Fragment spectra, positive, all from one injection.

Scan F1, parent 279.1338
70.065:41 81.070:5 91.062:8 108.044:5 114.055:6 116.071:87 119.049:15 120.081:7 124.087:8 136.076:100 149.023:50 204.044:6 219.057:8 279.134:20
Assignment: Formula C14H18N2O4, ion [M+H]+. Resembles tyrosyl-proline (NC(Cc1ccc(O)cc1)C(=O)N1CCCC1C(=O)O) but not peak for peak; possibly an isomer. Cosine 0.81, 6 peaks. Observed at 2.2 min.

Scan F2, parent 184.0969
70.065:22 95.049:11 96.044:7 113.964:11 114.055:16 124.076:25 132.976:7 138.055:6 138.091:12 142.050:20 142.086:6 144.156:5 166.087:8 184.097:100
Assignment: Composition C9H14NO3+; not identified further. May be an in-source fragment. Confidence 0.99. Observed at 2.1 min.

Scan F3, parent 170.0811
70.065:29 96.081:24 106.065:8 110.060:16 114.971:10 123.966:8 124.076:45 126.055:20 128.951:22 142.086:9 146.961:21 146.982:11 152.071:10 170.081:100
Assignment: Composition C8H12NO3+; not identified further. May be an in-source fragment. Confidence 0.99. Observed at 2.2 min.

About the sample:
Organism or sample type: Mus musculus
Acquired on: Q Exactive
Study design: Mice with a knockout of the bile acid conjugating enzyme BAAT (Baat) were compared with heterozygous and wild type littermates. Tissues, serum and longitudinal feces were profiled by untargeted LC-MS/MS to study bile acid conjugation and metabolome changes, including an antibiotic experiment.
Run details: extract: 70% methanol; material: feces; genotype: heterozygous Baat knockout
Data set: BAAT knockout mouse metabolome
